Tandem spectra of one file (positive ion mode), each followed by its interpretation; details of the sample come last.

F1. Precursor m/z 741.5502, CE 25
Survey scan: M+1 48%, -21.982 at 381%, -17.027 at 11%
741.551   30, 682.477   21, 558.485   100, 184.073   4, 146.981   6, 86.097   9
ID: Fragment formulas: 682.477 C36H70NNaO7P+, 558.485 C34H65NNaO3+, 86.097 C5H12N+. Ion C39H79N2NaO7P+, likely [M+Na]+ of C39H79N2O7P; structure open. Class: Sphingolipids. (p = 0.97). Eluted at 7.2 min.

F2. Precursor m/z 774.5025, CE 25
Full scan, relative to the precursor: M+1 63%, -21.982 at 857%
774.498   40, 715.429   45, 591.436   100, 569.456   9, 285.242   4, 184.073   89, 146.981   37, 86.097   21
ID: Peaks explained: 591.436 C30H65NaO7P+, 146.981 C2H5NaO4P+, 86.097 C5H12N+. Ion C42H74NNaO8P+, likely [M+Na]+ of C42H74NO8P; structure open. Class: Glycerophospholipids. (p = 0.96). Eluted at 7.3 min.

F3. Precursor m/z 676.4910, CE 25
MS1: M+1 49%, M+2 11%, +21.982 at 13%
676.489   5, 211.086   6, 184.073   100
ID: Fragments are those of a phosphatidylcholine. Mass fits PC 28:1, C36H70NO8P, as [M+H]+. Eluted at 7.2 min.

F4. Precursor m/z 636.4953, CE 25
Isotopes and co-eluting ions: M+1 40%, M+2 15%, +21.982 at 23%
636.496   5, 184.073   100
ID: Ion C34H71NO7P+, likely [M+H]+ of C34H70NO7P; structure open. Class: Glycerophospholipids. (p = 1.00). Eluted at 7.3 min.

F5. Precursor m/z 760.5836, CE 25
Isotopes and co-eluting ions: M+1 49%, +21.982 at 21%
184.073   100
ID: Ion C42H83NO8P+, likely [M+H]+ of C42H82NO8P; structure open. Class: Glycerophospholipids. (p = 0.94). Eluted at 7.1 min.

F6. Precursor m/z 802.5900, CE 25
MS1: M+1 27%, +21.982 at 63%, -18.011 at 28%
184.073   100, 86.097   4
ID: Fragment formulas: 184.073 C5H15NO4P+, 86.097 C5H12N+. Lipid PC 36:2;O (C44H84NO9P, [M+H]+); chains and positions are not fixed. (p = 0.93). Eluted at 7.2 min.

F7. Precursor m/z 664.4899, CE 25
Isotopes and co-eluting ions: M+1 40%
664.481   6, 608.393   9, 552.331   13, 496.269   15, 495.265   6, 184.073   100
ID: Level 3: PC 27:0 | C35H70NO8P | [M+H]+. Eluted at 7.3 min.

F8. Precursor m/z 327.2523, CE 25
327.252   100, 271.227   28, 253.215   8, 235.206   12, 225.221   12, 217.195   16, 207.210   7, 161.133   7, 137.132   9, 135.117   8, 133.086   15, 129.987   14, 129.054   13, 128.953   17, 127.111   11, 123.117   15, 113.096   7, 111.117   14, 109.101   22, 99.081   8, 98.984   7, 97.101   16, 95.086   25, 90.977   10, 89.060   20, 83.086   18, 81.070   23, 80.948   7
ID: Peaks explained: 271.227 C16H31O3+, 217.195 C16H25+, 109.101 C8H13+, 95.086 C7H11+, 83.086 C6H11+, 81.070 C6H9+. The ion is C19H35O4+. (p = 0.98). Eluted at 7.4 min.

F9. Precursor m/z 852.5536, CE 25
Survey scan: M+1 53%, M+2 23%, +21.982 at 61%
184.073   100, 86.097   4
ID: Fragment formulas: 184.073 C5H15NO4P+, 86.097 C5H12N+. [M+H]+ of PC 42:11, C50H78NO8P (rule-based lipid annotation). Eluted at 7.1 min.

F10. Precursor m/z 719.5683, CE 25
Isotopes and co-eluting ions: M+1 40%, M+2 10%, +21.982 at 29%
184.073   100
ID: Ion C39H80N2O7P+, likely [M+H]+ of C39H79N2O7P; structure open. (p = 0.91). Eluted at 7.2 min.

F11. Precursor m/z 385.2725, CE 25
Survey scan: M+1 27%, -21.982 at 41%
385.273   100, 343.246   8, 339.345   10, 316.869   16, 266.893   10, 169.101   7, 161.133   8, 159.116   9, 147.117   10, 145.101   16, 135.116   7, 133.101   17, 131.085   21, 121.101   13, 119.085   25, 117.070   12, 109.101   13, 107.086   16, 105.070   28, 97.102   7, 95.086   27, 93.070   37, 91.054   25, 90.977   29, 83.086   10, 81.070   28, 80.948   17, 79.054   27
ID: Fragment formulas: 105.070 C8H9+, 93.070 C7H9+, 81.070 C6H9+. The ion is C25H37O3+. (p = 1.00). Eluted at 7.1 min.

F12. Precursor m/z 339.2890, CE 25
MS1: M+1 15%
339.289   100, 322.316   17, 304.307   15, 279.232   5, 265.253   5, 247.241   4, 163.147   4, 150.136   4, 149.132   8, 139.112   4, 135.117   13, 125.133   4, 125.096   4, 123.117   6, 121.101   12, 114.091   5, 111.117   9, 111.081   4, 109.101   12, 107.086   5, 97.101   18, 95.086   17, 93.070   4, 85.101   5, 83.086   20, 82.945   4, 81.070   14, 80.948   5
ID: Main product ions: 135.117 C10H15+, 109.101 C8H13+, 97.101 C7H13+, 95.086 C7H11+, 83.086 C6H11+, 81.070 C6H9+. Lipid MG 18:1 (C21H40O4, [M+H-H2O]+); chains and positions are not fixed. (p = 0.92). Eluted at 7.1 min.

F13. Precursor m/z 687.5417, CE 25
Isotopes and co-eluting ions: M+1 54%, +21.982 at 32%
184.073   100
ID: Ion C38H76N2O6P+, likely [M+H]+ of C38H75N2O6P; structure open. Class: Sphingolipids. (p = 0.99). Eluted at 7.3 min.

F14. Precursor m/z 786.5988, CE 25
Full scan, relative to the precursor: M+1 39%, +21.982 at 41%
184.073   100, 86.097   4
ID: Main product ions: 184.073 C5H15NO4P+, 86.097 C5H12N+. Fragments are those of a phosphatidylcholine. Mass fits PC 36:2, C44H84NO8P, as [M+H]+. Eluted at 7.1 min.

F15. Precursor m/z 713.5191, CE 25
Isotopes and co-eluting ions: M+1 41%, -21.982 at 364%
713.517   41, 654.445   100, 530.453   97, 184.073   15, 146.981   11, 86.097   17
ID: Ion C37H75N2NaO7P+, likely [M+Na]+ of C37H75N2O7P; structure open. Class: Sphingolipids. (p = 0.93). Eluted at 7.4 min.

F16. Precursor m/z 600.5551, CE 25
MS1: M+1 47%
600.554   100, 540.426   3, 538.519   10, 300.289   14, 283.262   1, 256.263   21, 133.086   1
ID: Fragment formulas: 538.519 C34H68NO3+, 300.289 C18H38NO2+, 283.262 C18H35O2+, 256.263 C16H34NO+. Ion formula probably C36H74NO5+. (p = 0.70). Eluted at 7.3 min.

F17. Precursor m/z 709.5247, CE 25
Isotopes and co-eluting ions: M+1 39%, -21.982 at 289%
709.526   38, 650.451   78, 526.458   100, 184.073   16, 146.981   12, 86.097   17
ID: Fragment formulas: 650.451 C35H66NNaO6P+, 526.458 C33H61NNaO2+. Lipid SM 33:2;O2 (C38H75N2O6P, [M+Na]+); chains and positions are not fixed. (p = 0.99). Eluted at 7.3 min.

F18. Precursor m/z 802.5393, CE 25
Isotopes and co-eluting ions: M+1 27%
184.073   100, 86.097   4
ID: Fragment formulas: 184.073 C5H15NO4P+, 86.097 C5H12N+. phosphatidylcholine; PC 38:8; C46H76NO8P; [M+H]+. Eluted at 7.3 min.

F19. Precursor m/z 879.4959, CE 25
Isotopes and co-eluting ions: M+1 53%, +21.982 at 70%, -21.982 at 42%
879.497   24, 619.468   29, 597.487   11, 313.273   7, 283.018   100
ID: Lipid PI 36:5 (C45H77O13P, [M+Na]+); chains and positions are not fixed. (p = 0.96). Eluted at 7.4 min.

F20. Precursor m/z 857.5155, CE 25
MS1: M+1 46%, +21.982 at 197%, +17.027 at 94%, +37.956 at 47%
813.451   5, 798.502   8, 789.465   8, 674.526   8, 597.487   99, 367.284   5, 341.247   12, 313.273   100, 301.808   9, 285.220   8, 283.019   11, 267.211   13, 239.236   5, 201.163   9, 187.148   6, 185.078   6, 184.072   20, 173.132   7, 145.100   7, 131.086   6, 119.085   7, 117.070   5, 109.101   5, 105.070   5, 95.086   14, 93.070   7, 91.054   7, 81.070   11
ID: Fragments: 313.273 C19H37O3+, 95.086 C7H11+. Ion C45H78O13P+, likely [M+H]+ of C45H77O13P; structure open. Class: Glycerophospholipids. (p = 0.94). Eluted at 7.3 min.

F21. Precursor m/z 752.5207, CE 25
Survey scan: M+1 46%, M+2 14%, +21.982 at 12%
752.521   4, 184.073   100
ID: Lipid PC 34:5 (C42H74NO8P, [M+H]+); chains and positions are not fixed. (p = 0.99). Eluted at 7.3 min.

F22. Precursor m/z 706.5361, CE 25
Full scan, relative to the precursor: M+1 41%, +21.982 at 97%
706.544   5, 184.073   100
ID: Fragments are those of a phosphatidylcholine. Mass fits PC 30:0, C38H76NO8P, as [M+H]+. Sum composition; the individual chains are not resolved. Eluted at 7.2 min.

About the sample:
Organism or sample type: Homo sapiens
MS platform: ABI Sciex 6600 TripleTOF
Run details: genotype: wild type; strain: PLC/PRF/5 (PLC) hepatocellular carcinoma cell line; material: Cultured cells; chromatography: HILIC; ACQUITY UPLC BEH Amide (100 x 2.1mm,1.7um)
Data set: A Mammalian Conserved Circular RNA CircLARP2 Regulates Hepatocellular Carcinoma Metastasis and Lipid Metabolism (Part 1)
